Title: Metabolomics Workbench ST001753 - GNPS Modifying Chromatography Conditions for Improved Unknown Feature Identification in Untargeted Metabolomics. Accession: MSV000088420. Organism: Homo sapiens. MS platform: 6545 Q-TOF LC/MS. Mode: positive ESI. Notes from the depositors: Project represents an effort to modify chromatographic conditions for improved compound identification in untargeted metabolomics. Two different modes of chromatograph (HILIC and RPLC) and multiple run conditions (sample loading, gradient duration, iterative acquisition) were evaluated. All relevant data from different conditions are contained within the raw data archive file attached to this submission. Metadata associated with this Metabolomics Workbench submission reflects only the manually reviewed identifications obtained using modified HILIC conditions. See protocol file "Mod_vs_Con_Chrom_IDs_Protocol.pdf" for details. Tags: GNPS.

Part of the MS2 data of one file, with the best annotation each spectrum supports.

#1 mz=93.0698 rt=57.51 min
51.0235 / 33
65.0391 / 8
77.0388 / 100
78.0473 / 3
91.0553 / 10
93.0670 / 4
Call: Ion formula C7H9+; adduct and structure open.
Assigned peaks: 77.0388: C6H5+; 65.0391: C5H5+; 51.0235: C4H3+

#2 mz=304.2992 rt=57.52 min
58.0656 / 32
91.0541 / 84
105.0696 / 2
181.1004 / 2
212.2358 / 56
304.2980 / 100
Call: [M]+ of C21H38N: Benzododecinium, CCCCCCCCCCCC[N+](C)(C)Cc1ccccc1, or an isomer much like it. Likely class: Benzene and substituted derivatives.
Assigned peaks: 304.2980: C21H38N+ precursor; 212.2358: C14H30N+; 91.0541: C7H7+; 58.0656: C3H8N+
Chance of each structure for C21H38N [M]+: Benzododecinium, CCCCCCCCCCCC[N+](C)(C)Cc1ccccc1: 96%; other: 4%

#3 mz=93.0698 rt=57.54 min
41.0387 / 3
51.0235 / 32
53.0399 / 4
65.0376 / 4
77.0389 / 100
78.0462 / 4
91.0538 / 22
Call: Ion formula C7H9+; adduct and structure open.
Assigned peaks: 77.0389: C6H5+; 65.0376: C5H5+; 51.0235: C4H3+

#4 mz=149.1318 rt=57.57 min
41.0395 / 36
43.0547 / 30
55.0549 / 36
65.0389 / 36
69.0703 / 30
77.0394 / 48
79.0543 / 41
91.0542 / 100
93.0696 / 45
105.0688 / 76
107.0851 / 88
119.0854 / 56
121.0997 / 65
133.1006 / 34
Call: Ion formula C11H17+; adduct and structure open.
Assigned peaks: 133.1006: C10H13+; 119.0854: C9H11+; 107.0851: C8H11+; 105.0688: C8H9+; 93.0696: C7H9+; 91.0542: C7H7+; 79.0543: C6H7+; 77.0394: C6H5+; 69.0703: C5H9+; 65.0389: C5H5+; 55.0549: C4H7+; 43.0547: C3H7+

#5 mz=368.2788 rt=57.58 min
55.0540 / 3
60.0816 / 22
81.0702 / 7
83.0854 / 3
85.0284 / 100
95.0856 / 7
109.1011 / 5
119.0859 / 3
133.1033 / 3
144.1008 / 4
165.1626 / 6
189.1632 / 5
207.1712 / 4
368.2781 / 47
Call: acylcarnitine; CAR 14:2; C21H37NO4; [M+H]+.
Assigned peaks: 368.2781: C21H38NO4+ precursor; 189.1632: C14H21+; 165.1626: C12H21+; 144.1008: C7H14NO2+; 109.1011: C8H13+; 95.0856: C7H11+; 85.0284: C4H5O2+; 81.0702: C6H9+; 60.0816: C3H10N+

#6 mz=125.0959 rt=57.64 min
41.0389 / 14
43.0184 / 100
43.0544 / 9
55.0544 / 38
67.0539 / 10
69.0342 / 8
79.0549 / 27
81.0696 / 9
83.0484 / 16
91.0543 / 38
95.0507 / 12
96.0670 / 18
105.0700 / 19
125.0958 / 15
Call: Ion C8H13O+, likely [M+H]+ of C8H12O; structure open. Likely class: Organooxygen compounds.
Assigned peaks: 125.0958: C8H13O+ precursor; 91.0543: C7H7+; 83.0484: C5H7O+; 81.0696: C6H9+; 79.0549: C6H7+; 69.0342: C4H5O+; 67.0539: C5H7+; 55.0544: C4H7+; 43.0544: C3H7+; 43.0184: C2H3O+; 41.0389: C3H5+
Chance of each structure for C8H12O [M+H]+: 6-Methyl-3,5-heptadien-2-one, CC(=O)C=CC=C(C)C: 24%; 3-methylhepta-3,5-dien-2-one, CC=CC=C(C)C(C)=O: 12%; 1-(4-methylcyclopenten-1-yl)ethanone, CC(=O)C1=CCC(C)C1: 9%; 4-methylhepta-3,5-dien-2-one, CC=CC(C)=CC(C)=O: 9%; 5-methylhepta-3,5-dien-2-one, CC=C(C)C=CC(C)=O: 5%; other: 41%

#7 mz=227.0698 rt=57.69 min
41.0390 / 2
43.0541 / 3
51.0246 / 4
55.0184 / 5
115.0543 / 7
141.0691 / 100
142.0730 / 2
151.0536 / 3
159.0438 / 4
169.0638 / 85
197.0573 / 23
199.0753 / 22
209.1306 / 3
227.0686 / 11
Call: Ion formula C14H11O3+; adduct and structure open.
Assigned peaks: 227.0686: C14H11O3+ precursor; 199.0753: C13H11O2+; 169.0638: C12H9O+; 141.0691: C11H9+; 115.0543: C9H7+; 55.0184: C3H3O+

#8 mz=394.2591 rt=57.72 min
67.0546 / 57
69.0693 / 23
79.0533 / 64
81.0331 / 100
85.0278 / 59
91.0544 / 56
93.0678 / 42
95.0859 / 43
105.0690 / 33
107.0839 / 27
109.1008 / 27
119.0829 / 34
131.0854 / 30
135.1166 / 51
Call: Lipid: CAR 15:4;O (C22H35NO5, [M+H]+).
Assigned peaks: 135.1166: C10H15+; 131.0854: C10H11+; 109.1008: C8H13+; 105.0690: C8H9+; 95.0859: C7H11+; 91.0544: C7H7+; 85.0278: C4H5O2+; 81.0331: C5H5O+; 79.0533: C6H7+; 69.0693: C5H9+; 67.0546: C5H7+

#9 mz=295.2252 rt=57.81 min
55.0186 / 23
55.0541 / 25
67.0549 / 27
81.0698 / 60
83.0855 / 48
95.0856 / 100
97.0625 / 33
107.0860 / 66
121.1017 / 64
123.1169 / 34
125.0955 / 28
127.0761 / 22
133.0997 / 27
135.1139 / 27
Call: Ion formula C18H31O3+; adduct and structure open.
Assigned peaks: 127.0761: C7H11O2+; 125.0955: C8H13O+; 123.1169: C9H15+; 121.1017: C9H13+; 107.0860: C8H11+; 95.0856: C7H11+; 83.0855: C6H11+; 81.0698: C6H9+; 67.0549: C5H7+; 55.0541: C4H7+; 55.0186: C3H3O+

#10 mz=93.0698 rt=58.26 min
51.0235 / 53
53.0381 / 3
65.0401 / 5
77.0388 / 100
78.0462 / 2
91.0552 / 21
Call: Ion formula C7H9+; adduct and structure open.
Assigned peaks: 77.0388: C6H5+; 51.0235: C4H3+

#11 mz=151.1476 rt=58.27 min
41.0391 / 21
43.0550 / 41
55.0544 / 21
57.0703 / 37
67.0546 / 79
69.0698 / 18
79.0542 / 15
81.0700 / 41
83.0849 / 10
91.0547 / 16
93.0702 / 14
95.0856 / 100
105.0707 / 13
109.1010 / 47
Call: Ion formula C11H19+; adduct and structure open.
Assigned peaks: 109.1010: C8H13+; 95.0856: C7H11+; 93.0702: C7H9+; 83.0849: C6H11+; 81.0700: C6H9+; 79.0542: C6H7+; 69.0698: C5H9+; 67.0546: C5H7+; 57.0703: C4H9+; 55.0544: C4H7+; 43.0550: C3H7+; 41.0391: C3H5+

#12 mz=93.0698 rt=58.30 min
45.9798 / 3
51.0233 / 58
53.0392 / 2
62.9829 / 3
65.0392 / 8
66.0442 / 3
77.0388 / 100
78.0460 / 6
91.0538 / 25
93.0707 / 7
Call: Ion formula C7H9+; adduct and structure open.
Assigned peaks: 93.0707: C7H9+ precursor; 77.0388: C6H5+; 65.0392: C5H5+; 51.0233: C4H3+

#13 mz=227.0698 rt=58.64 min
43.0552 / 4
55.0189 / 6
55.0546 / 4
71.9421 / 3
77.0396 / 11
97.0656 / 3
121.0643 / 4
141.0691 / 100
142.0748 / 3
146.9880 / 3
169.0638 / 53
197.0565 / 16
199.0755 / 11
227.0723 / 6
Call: Ion formula C14H11O3+; adduct and structure open.
Assigned peaks: 227.0723: C14H11O3+ precursor; 199.0755: C13H11O2+; 169.0638: C12H9O+; 141.0691: C11H9+
Chance of each structure: O=C1C=CCC(C=Cc2ccc3c(c2)OCO3)O1 as [M+H-H2O]+: 10%; 3-(1,3-benzodioxol-5-yl)benzaldehyde, O=Cc1cccc(-c2ccc3c(c2)OCO3)c1 as [M+H]+: 6%; 6-phenyl-1,3-benzodioxole-5-carbaldehyde, O=Cc1cc2c(cc1-c1ccccc1)OCO2 as [M+H]+: 5%; 4-(1,3-benzodioxol-5-yl)benzaldehyde, O=Cc1ccc(-c2ccc3c(c2)OCO3)cc1 as [M+H]+: 4%; 7-(1,3-benzodioxol-5-yl)hepta-2,4,6-trienoic acid, O=C(O)C=CC=CC=Cc1ccc2c(c1)OCO2 as [M+H-H2O]+: 4%; other: 71%

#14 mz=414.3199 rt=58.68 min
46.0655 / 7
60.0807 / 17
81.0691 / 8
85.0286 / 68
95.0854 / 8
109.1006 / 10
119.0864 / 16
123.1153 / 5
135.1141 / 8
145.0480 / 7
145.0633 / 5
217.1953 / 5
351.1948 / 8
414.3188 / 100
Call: Level 3: CAR 16:1;O | C23H43NO5 | [M+H]+.
Assigned peaks: 414.3188: C23H44NO5+ precursor; 217.1953: C16H25+; 109.1006: C8H13+; 95.0854: C7H11+; 85.0286: C4H5O2+; 81.0691: C6H9+; 60.0807: C3H10N+; 46.0655: C2H8N+

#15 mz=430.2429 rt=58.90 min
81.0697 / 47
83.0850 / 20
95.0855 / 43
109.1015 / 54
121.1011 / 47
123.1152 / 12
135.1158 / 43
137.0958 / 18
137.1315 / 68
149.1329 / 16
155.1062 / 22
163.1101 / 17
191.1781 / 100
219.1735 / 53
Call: Ion C21H36NO8+, likely [M+NH4]+ of C21H32O8; structure open.
Assigned peaks: 219.1735: C15H23O+; 191.1781: C14H23+; 155.1062: C9H15O2+; 149.1329: C11H17+; 137.1315: C10H17+; 137.0958: C9H13O+; 135.1158: C10H15+; 121.1011: C9H13+; 109.1015: C8H13+; 95.0855: C7H11+; 83.0850: C6H11+; 81.0697: C6H9+

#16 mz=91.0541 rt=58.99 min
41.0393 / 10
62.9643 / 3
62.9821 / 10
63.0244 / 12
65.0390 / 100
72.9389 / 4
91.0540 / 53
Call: Ion formula C7H7+; adduct and structure open.
Assigned peaks: 91.0540: C7H7+ precursor; 65.0390: C5H5+; 41.0393: C3H5+

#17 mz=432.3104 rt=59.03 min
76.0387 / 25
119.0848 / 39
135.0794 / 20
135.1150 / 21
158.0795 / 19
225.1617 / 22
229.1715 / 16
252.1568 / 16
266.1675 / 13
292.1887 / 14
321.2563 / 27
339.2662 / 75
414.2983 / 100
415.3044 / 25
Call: Ion formula C26H42NO4+; adduct and structure open.
Assigned peaks: 414.2983: C26H40NO3+; 339.2662: C24H35O+; 321.2563: C24H33+; 135.0794: C9H11O+; 119.0848: C9H11+; 76.0387: C2H6NO2+

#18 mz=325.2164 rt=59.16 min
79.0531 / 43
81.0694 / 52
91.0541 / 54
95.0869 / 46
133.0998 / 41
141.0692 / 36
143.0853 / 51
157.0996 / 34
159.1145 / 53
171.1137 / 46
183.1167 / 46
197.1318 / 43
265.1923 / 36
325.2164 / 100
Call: Ion formula C22H29O2+; adduct and structure open.
Assigned peaks: 325.2164: C22H29O2+ precursor; 197.1318: C15H17+; 183.1167: C14H15+; 143.0853: C11H11+; 141.0692: C11H9+; 91.0541: C7H7+; 81.0694: C6H9+; 79.0531: C6H7+

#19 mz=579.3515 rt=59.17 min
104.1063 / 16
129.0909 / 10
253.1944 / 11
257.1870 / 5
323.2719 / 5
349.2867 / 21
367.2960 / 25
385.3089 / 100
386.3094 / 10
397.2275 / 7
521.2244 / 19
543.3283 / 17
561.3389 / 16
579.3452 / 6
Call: Ion formula C32H51O9+; adduct and structure open. Likely class: Steroids and steroid derivatives.
Assigned peaks: 579.3452: C32H51O9+ precursor; 561.3389: C32H49O8+; 543.3283: C32H47O7+; 385.3089: C26H41O2+; 323.2719: C24H35+; 253.1944: C19H25+; 129.0909: C7H13O2+

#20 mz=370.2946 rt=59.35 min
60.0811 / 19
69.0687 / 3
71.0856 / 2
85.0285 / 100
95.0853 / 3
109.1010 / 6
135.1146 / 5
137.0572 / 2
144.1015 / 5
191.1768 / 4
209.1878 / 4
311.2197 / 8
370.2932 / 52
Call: Fragments are those of a acylcarnitine. Mass fits CAR 14:1, C21H39NO4, as [M+H]+.
Assigned peaks: 370.2932: C21H40NO4+ precursor; 311.2197: C18H31O4+; 144.1015: C7H14NO2+; 109.1010: C8H13+; 85.0285: C4H5O2+; 60.0811: C3H10N+
